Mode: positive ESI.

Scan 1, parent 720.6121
(720.6122, 100%) "C44H82NO6+ precursor" / (601.5179, 70%) "C39H69O4+" / (421.3311, 57%) "C26H45O4+" / (423.3464, 49%) "C26H47O4+" / (703.5842, 8%) "C44H79O6+ (NH3 lost)"
-> Likely formula C44H78O6 ([M+NH4]+, ion C44H82NO6+). Class: Glycerolipids. Retention 8.8 min.

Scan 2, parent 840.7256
(822.7167, 100%) "C50H96NO7+ (H2O lost)" / (660.6639, 46%) "C44H86NO2+" / (840.7267, 44%) "C50H98NO8+ precursor" / (264.2689, 21%) "C18H34N+" / (642.6525, 15%) "C44H84NO+"
(678.6769, 5%) "C44H88NO3+"
-> Likely formula C50H97NO8 ([M+H]+, ion C50H98NO8+). Class: Sphingolipids. Retention 8.9 min.

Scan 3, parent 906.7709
(906.7698, 100%) "C55H104NO8+ precursor" / (871.7354, 28%) "C55H99O7+ (H2O + NH3 lost)" / (615.4973, 27%) / (577.5169, 22%) "C37H69O4+" / (589.4788, 18%) "C37H65O5+"
(747.6119, 17%) "C46H83O7+" / (491.3749, 7%) "C30H51O5+" / (853.7196, 4%) / (765.6729, 4%) / (277.2147, 3%) "C18H29O2+"
-> Ion formula probably C55H104NO8+. Retention 8.9 min.

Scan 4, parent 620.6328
(620.6316, 100%) "C41H82NO2+ precursor" / (602.6218, 30%) "C41H80NO+ (H2O lost)" / (266.2847, 25%) "C18H36N+" / (354.3740, 10%) "C23H48NO+" / (284.2929, 4%) "C18H38NO+"
(525.2065, 2%) / (252.2608, 1%) / (250.2521, 1%) "C17H32N+"
-> The ion is C41H82NO2+. Class: Sphingolipids. Retention 8.9 min.

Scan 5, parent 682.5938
(682.5946, 100%) "C41H80NO6+ precursor" / (409.3314, 95%) "C25H45O4+" / (577.5176, 94%) "C37H69O4+" / (383.3158, 65%) "C23H43O4+" / (381.3003, 6%) "C23H41O4+"
(265.2531, 4%) "C18H33O+"
-> Likely formula C41H76O6 ([M+NH4]+, ion C41H80NO6+). Class: Glycerolipids. Retention 8.9 min.

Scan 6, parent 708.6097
(409.3303, 100%) "C25H45O4+" / (708.6101, 79%) "C43H82NO6+ precursor" / (603.5318, 60%) "C39H71O4+" / (575.4990, 9%) / (435.3439, 6%) "C27H47O4+"
(411.3447, 5%) "C25H47O4+" / (265.2527, 4%) "C18H33O+"
-> Likely formula C43H78O6 ([M+NH4]+, ion C43H82NO6+). Class: Glycerolipids. Retention 8.9 min.

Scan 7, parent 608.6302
(608.6335, 100%) "C40H82NO2+ precursor" / (590.6217, 39%) "C40H80NO+ (H2O lost)" / (268.3001, 35%) "C18H38N+" / (340.3561, 14%) "C22H46NO+" / (286.3094, 5%) "C18H40NO+"
-> Likely formula C40H81NO2 ([M+H]+, ion C40H82NO2+). Class: Fatty Acyls. Retention 9.0 min.
Structure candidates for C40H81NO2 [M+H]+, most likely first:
0.30 N-[(2S,3R)-3-hydroxyoctadecan-2-yl]docosanamide, CCCCCCCCCCCCCCCCCCCCCC(=O)NC(C)C(O)CCCCCCCCCCCCCCC
0.05 CCCCCCCCCCCCCCCCCCCCCC(=O)NC(CO)CCCCCCCCCCCCCCCC (in silico)
0.65 none of these

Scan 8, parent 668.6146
(633.5793, 100%) "C41H77O4+ (H2O + NH3 lost)" / (668.6150, 40%) "C41H82NO5+ precursor" / (369.3356, 39%) "C23H45O3+" / (339.2895, 34%) "C21H39O3+" / (397.3689, 9%) "C25H49O3+"
(311.2581, 8%) "C19H35O3+" / (651.5909, 6%) "C41H79O5+ (NH3 lost)" / (367.3251, 4%)
-> DG 18:1_20:0, C41H78O5, [M+NH4]+; diacylglycerol by its class-specific fragments. Retention 9.0 min.

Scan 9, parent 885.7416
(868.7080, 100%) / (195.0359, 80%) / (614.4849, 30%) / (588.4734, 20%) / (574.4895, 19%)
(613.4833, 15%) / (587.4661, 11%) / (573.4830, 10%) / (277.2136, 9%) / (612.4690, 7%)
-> Unassigned. Retention 9.0 min.

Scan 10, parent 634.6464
(634.6474, 100%) "C42H84NO2+ precursor" / (616.6364, 31%) "C42H82NO+ (H2O lost)" / (266.2838, 20%) "C18H36N+" / (368.3885, 8%) "C24H50NO+" / (268.2993, 5%) "C18H38N+"
(284.2946, 3%) "C18H38NO+"
-> The ion is C42H84NO2+. Retention 9.0 min.

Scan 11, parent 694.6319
(659.5933, 100%) "C43H79O4+ (H2O + NH3 lost)" / (694.6278, 48%) "C43H84NO5+ precursor" / (395.3519, 34%) "C25H47O3+" / (339.2900, 30%) "C21H39O3+" / (677.6014, 8%)
(397.3686, 6%) "C25H49O3+" / (337.2747, 6%) "C21H37O3+" / (341.3043, 6%) "C21H41O3+" / (423.3834, 4%) "C27H51O3+" / (393.3371, 4%) "C25H45O3+"
-> Lipid: DG 18:1_22:1 (C43H80O5, [M+NH4]+). Retention 9.0 min.

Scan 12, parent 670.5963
(397.3305, 100%) "C24H45O4+" / (670.5957, 94%) "C40H80NO6+ precursor" / (551.5022, 68%) "C35H67O4+" / (565.5174, 5%) "C36H69O4+" / (369.2972, 4%) "C22H41O4+"
-> Likely formula C40H76O6 ([M+NH4]+, ion C40H80NO6+). Class: Glycerolipids. Retention 9.1 min.

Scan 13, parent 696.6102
(696.6098, 100%) "C42H82NO6+ precursor" / (577.5159, 91%) "C37H69O4+" / (423.3449, 82%) "C26H47O4+" / (397.3299, 56%) "C24H45O4+"
-> Likely formula C42H78O6 ([M+NH4]+, ion C42H82NO6+). Class: Glycerolipids. Retention 9.1 min.

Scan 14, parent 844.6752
(703.6539, 100%) / (844.6745, 99%) "C48H95NO8P+ precursor" / (659.5889, 18%) / (184.0735, 7%) "C5H15NO4P+"
-> The ion is C48H95NO8P+. Class: Glycerophospholipids. Retention 9.1 min.

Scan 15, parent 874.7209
(874.7168, 100%) "C50H101NO8P+ precursor" / (689.6385, 26%) / (184.0730, 14%) "C5H15NO4P+" / (195.0369, 1%)
-> Level 3: PC 42:0 | C50H100NO8P | [M+H]+. Retention 9.1 min.

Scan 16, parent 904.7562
(904.7501, 100%) / (631.4893, 27%) "C39H67O6+" / (605.4730, 18%) / (577.5153, 17%) "C37H69O4+" / (900.7356, 5%)
(184.0736, 5%) / (887.7227, 5%) / (293.2111, 5%) "C18H29O3+" / (869.7220, 3%) / (185.0770, 2%)
-> Tentative: TG 52:4;O2 (C55H98O8, [M+NH4]+). Sum composition; the individual chains are not resolved. Class: triacylglycerol. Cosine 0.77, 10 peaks. Retention 9.1 min.

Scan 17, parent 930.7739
(631.4891, 100%) "C39H67O6+" / (930.7698, 83%) "C57H104NO8+ precursor" / (603.5300, 36%) / (872.7043, 20%) "C53H94NO8+ (C4H10 lost)" / (913.7401, 14%)
(293.2102, 12%) "C18H29O3+" / (895.7322, 8%) "C57H99O7+ (H2O + NH3 lost)" / (629.4732, 7%) "C39H65O6+" / (633.5060, 6%) "C39H69O6+"
-> The ion is best explained as C57H104NO8+. Retention 9.1 min.

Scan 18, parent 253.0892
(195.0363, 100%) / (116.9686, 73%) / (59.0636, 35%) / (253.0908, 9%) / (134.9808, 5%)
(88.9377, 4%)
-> No confident match or formula. Retention 9.2 min.

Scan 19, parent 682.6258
(647.5959, 100%) "C42H79O4+ (H2O + NH3 lost)" / (682.6348, 51%) "C42H84NO5+ precursor" / (383.3508, 28%) "C24H47O3+" / (339.2901, 24%) "C21H39O3+" / (411.3856, 21%) "C26H51O3+"
(311.2584, 14%) "C19H35O3+" / (665.6036, 8%) "C42H81O5+ (NH3 lost)" / (325.2729, 7%) "C20H37O3+" / (397.3743, 4%)
-> Likely formula C42H80O5 ([M+NH4]+, ion C42H84NO5+). Class: Glycerolipids. Retention 9.2 min.

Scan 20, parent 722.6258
(722.6254, 100%) "C44H84NO6+ precursor" / (603.5322, 81%) "C39H71O4+" / (423.3467, 62%) "C26H47O4+" / (421.3300, 37%) "C26H45O4+" / (425.3615, 28%) "C26H49O4+"
-> Likely formula C44H80O6 ([M+NH4]+, ion C44H84NO6+). Class: Glycerolipids. Retention 9.2 min.

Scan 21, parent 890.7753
(855.7400, 100%) "C55H99O6+ (H2O + NH3 lost)" / (890.7749, 56%) "C55H104NO7+ precursor" / (573.4859, 38%) "C37H65O4+" / (575.5005, 35%) "C37H67O4+" / (601.5170, 33%) "C39H69O4+"
(599.5005, 25%) / (873.7492, 14%) "C55H101O7+ (NH3 lost)" / (577.5156, 8%) "C37H69O4+" / (837.7338, 6%) "C55H97O5+ (2 H2O + NH3 lost)" / (603.5312, 5%) "C39H71O4+"
-> Likely formula C55H100O7 ([M+NH4]+, ion C55H104NO7+). Class: Glycerolipids. Retention 9.3 min.

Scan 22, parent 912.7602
(895.7321, 100%) "C57H99O7+ (NH3 lost)" / (912.7526, 66%) / (613.4792, 56%) "C39H65O5+" / (615.4944, 48%) "C39H67O5+" / (601.5144, 35%)
(277.2155, 14%) "C18H29O2+"
-> [M+NH4]+ of C57H98O7. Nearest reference: TG 54:6;O; the fit is partial. Only the total of carbons and double bonds is known. Compound class: triacylglycerol. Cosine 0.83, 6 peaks. Retention 9.3 min.

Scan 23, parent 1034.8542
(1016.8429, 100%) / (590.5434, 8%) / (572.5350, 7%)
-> No confident match or formula. Retention 9.3 min.

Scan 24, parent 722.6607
(687.6255, 100%) "C45H83O4+ (H2O + NH3 lost)" / (423.3824, 56%) "C27H51O3+" / (339.2888, 49%) "C21H39O3+" / (722.6639, 42%) "C45H88NO5+ precursor" / (705.6355, 10%) "C45H85O5+ (NH3 lost)"
-> Lipid: DG 18:1_24:1 (C45H84O5, [M+NH4]+). Retention 9.4 min.

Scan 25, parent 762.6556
(762.6552, 100%) "C47H88NO6+ precursor" / (465.3912, 29%) "C29H53O4+" / (573.4835, 23%) "C37H65O4+" / (491.4068, 18%) "C31H55O4+" / (601.5150, 15%) "C39H69O4+"
(463.3760, 14%) "C29H51O4+" / (575.4985, 9%) / (489.3914, 9%) "C31H53O4+" / (680.6177, 7%) "C42H82NO5+ (C5H6O lost)" / (745.6279, 5%)
-> The ion is C47H88NO6+. Class: Glycerolipids. Retention 9.4 min.

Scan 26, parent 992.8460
(974.8336, 100%) "C60H112NO8+ (H2O lost)" / (992.8358, 80%) / (548.5370, 19%) "C36H70NO2+" / (264.2684, 8%) "C18H34N+" / (530.5263, 4%)
-> Likely formula C60H113NO9 ([M+H]+, ion C60H114NO9+). Class: Sphingolipids. Retention 9.4 min.
Structure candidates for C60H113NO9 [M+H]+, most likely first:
0.09 CCCCCCCCC=CCCCCCCCC(=O)OCC1OC(OCC(NC(=O)CCCCCCCCCCCCCCCCC)C(O)C=CCCCCCCCCCCCCC)C(O)C(O)C1O (in silico)
0.06 CCCCCCC=CCCCCCCCCCC(=O)OC1C(OCC(NC(=O)CCCCCCCCCCCCCCCCC)C(O)C=CCCCCCCCCCCCCC)OC(CO)C(O)C1O (in silico)
0.85 none of these

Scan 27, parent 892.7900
(575.5004, 100%) "C37H67O4+" / (857.7524, 77%) / (601.5155, 68%) / (892.7847, 67%) / (603.5295, 53%)
(577.5159, 50%) "C37H69O4+" / (875.7639, 24%) "C55H103O7+ (NH3 lost)" / (547.4687, 5%) "C35H63O4+" / (839.7433, 5%) "C55H99O5+ (2 H2O + NH3 lost)" / (593.5095, 5%)
-> Formula only (level 4): ion C55H106NO7+; adduct uncertain. Retention 9.5 min.

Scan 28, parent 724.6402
(724.6396, 100%) "C44H86NO6+ precursor" / (605.5488, 68%) "C39H73O4+" / (423.3462, 59%) "C26H47O4+" / (425.3625, 42%) "C26H49O4+" / (689.6329, 7%)
-> Likely formula C44H82O6 ([M+NH4]+, ion C44H86NO6+). Class: Glycerolipids. Retention 9.5 min.

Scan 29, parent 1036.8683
(1018.8615, 100%) "C62H116NO9+ (H2O lost)" / (1036.8619, 39%) / (574.5542, 14%) "C38H72NO2+" / (592.5657, 13%) "C38H74NO3+" / (264.2693, 4%) "C18H34N+"
-> Likely formula C62H117NO10 ([M+H]+, ion C62H118NO10+). Class: Sphingolipids. Retention 9.5 min.
Structure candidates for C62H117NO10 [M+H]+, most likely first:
0.30 CCCCCCC=CCCCCCCCCCC(=O)OC1C(OCC(NC(=O)C(O)CCCCCCCCCCCCCCCCCC)C(O)C=CCCCCCCCCCCCCC)OC(CO)C(O)C1O
0.05 CCCCCCC=CCCCCCCCCCC(=O)OC1C(OCC(NC(=O)C(O)CCCCCCCCCCCCCCCCCCCC)C(O)C=CCCCCCCCCCCC)OC(CO)C(O)C1O
0.65 none of these

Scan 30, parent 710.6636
(675.6240, 100%) "C44H83O4+ (H2O + NH3 lost)" / (411.3827, 47%) "C26H51O3+" / (710.6583, 43%) "C44H88NO5+ precursor" / (339.2885, 41%) "C21H39O3+" / (693.6354, 5%) "C44H85O5+ (NH3 lost)"
(425.3986, 4%) "C27H53O3+"
-> DG 18:1_23:0, C44H84O5, [M+NH4]+; diacylglycerol by its class-specific fragments. Retention 9.5 min.

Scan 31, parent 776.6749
(776.6683, 100%) "C48H90NO6+ precursor" / (575.4931, 16%) / (479.4039, 14%) / (477.3921, 12%) "C30H53O4+" / (505.4150, 7%)
(589.5143, 7%) / (503.4048, 6%) / (603.5272, 6%) / (519.4426, 5%) "C33H59O4+" / (547.4797, 4%)
-> Formula only (level 4): ion C48H90NO6+; adduct uncertain. Retention 9.6 min.

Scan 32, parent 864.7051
(591.4957, 100%) "C37H67O5+" / (847.7335, 41%) / (551.5007, 29%) "C35H67O4+" / (577.5151, 12%) "C37H69O4+" / (565.4788, 11%) "C35H65O5+"
(599.4987, 7%) / (549.4843, 6%) "C35H65O4+"
-> Ion formula probably C55H94NO6+. Retention 9.6 min.

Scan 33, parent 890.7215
(617.5112, 100%) "C39H69O5+" / (591.4961, 65%) "C37H67O5+" / (873.7491, 52%) / (577.5168, 50%) "C37H69O4+" / (575.5005, 15%) "C37H67O4+"
(593.5106, 11%) "C37H69O5+" / (619.5265, 5%) "C39H71O5+" / (603.5334, 5%) "C39H71O4+" / (279.2306, 4%) "C18H31O2+"
-> Ion formula probably C57H96NO6+. Retention 9.6 min.

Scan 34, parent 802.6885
(802.6837, 100%) "C50H92NO6+ precursor" / (601.5154, 17%) "C39H69O4+" / (505.4252, 15%) "C32H57O4+" / (503.4072, 8%) "C32H55O4+" / (785.6526, 7%)
(573.4834, 6%) / (531.4393, 6%) "C34H59O4+" / (661.6037, 4%) / (599.5025, 4%) "C39H67O4+" / (507.4435, 3%) "C32H59O4+"
-> Level 4: C50H92NO6+. Retention 9.6 min.

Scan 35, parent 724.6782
(689.6409, 100%) "C45H85O4+ (H2O + NH3 lost)" / (425.3981, 67%) "C27H53O3+" / (339.2897, 56%) "C21H39O3+" / (724.6785, 25%) "C45H90NO5+ precursor" / (707.6519, 8%) "C45H87O5+ (NH3 lost)"
-> Level 3: DG 18:1_24:0 | C45H86O5 | [M+NH4]+. Chain lengths come from the fragments; sn-positions and double-bond positions are open. Retention 9.7 min.

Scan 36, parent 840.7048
(840.7019, 100%) "C53H94NO6+ precursor" / (573.4841, 18%) "C37H65O4+" / (543.4371, 14%) "C35H59O4+" / (575.4976, 11%) / (823.6746, 10%)
(599.4990, 8%) / (569.4521, 8%) / (601.5152, 8%) "C39H69O4+" / (547.4692, 5%) "C35H63O4+" / (567.4385, 5%) "C37H59O4+"
-> The ion is C53H94NO6+. Class: Glycerolipids. Retention 9.7 min.

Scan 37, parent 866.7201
(866.7159, 100%) "C55H96NO6+ precursor" / (569.4537, 25%) "C37H61O4+" / (849.6904, 20%) / (571.4699, 19%) "C37H63O4+" / (595.4677, 14%) "C39H63O4+"
(599.4982, 14%) / (573.4842, 11%) "C37H65O4+" / (597.4844, 7%) "C39H65O4+" / (337.2742, 2%) "C21H37O3+" / (593.5085, 2%)
-> Level 4: C55H96NO6+. Retention 9.7 min.

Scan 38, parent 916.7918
(617.5103, 100%) "C39H69O5+" / (916.7856, 91%) / (899.7640, 55%) "C57H103O7+ (NH3 lost)" / (603.5310, 39%) "C39H71O4+" / (619.5263, 20%) "C39H71O5+"
(615.4946, 20%) / (601.5151, 15%) "C39H69O4+" / (597.4821, 6%)
-> Level 3: C57H102O7 | [M+NH4]+ | TG 54:4;O or isomer. Compound class: triacylglycerol. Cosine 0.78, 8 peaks. Retention 9.7 min.

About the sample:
Species: Mus musculus
Genotype: db/db diabetic
Method: positive ion mode
Material: Sciatic Nerve
Health: diabetic
Data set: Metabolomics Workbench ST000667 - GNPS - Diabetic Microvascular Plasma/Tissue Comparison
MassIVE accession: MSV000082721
